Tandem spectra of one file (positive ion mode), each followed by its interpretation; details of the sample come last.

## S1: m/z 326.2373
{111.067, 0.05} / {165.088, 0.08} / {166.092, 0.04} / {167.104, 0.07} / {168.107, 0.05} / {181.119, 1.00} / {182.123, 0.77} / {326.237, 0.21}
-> Unassigned. Retention time: 7.3 min.

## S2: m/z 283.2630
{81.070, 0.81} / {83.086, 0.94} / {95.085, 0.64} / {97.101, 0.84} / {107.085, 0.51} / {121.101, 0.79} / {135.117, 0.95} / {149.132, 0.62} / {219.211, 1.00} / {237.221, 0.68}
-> Level 3: C18H34O2 | [M+H]+ | FA 18:1 or isomer. Retention time: 7.3 min.
Annotated peaks: 81.070: C6H9+; 83.086: C6H11+; 95.085: C7H11+; 97.101: C7H13+; 107.085: C8H11+; 135.117: C10H15+; 149.132: C11H17+; 219.211: C16H27+ (loss of C2H8O2)

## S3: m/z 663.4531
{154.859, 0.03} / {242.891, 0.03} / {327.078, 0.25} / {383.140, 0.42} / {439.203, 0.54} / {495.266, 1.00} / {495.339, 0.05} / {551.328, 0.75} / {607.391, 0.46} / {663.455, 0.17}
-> [M+H]+ of Tris(2,4-di-tert-butylphenyl)phosphate (C42H63O4P); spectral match. CC(C)(C)c1ccc(OP(=O)(Oc2ccc(C(C)(C)C)cc2C(C)(C)C)Oc2ccc(C(C)(C)C)cc2C(C)(C)C)c(C(C)(C)C)c1. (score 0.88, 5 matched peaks). Retention time: 8.5 min.
Annotated peaks: 383.140: C22H24O4P+; 439.203: C26H32O4P+; 495.266: C30H40O4P+; 551.328: C34H48O4P+; 607.391: C38H56O4P+ (loss of C4H8); 663.455: C42H64O4P+ precursor

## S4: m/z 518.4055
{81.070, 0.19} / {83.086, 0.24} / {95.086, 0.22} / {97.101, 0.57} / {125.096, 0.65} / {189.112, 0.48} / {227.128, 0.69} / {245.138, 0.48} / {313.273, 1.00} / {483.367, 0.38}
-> The ion is C28H56NO7+. Confidence 1.00. Retention time: 7.7 min.
Annotated peaks: 81.070: C6H9+; 83.086: C6H11+; 95.086: C7H11+; 97.101: C7H13+; 189.112: C9H17O4+; 227.128: C12H19O4+; 245.138: C12H21O5+; 313.273: C19H37O3+; 483.367: C28H51O6+ (loss of H2O + NH3)

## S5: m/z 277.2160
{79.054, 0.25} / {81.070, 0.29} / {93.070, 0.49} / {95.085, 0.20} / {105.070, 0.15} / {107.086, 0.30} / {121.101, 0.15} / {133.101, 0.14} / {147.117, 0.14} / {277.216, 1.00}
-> The ion is C18H29O2+. Confidence 1.00. Retention time: 7.3 min.
Annotated peaks: 79.054: C6H7+; 81.070: C6H9+; 93.070: C7H9+; 95.085: C7H11+; 105.070: C8H9+; 107.086: C8H11+; 133.101: C10H13+; 147.117: C11H15+; 277.216: C18H29O2+ precursor

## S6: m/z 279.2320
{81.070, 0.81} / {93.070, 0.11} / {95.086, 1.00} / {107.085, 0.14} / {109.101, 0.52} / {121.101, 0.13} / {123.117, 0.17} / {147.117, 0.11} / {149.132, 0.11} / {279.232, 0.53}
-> Tentative: FA 18:3 (C18H30O2, [M+H]+). Retention time: 7.4 min.
Annotated peaks: 81.070: C6H9+; 93.070: C7H9+; 95.086: C7H11+; 107.085: C8H11+; 109.101: C8H13+; 123.117: C9H15+; 147.117: C11H15+; 149.132: C11H17+; 279.232: C18H31O2+ precursor

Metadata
Study organism: Homo sapiens
MS platform: Q Exactive
Setting: house
Extract: ethanol
Material: surface swab
Dataset: Homechem LCMS data
Accession: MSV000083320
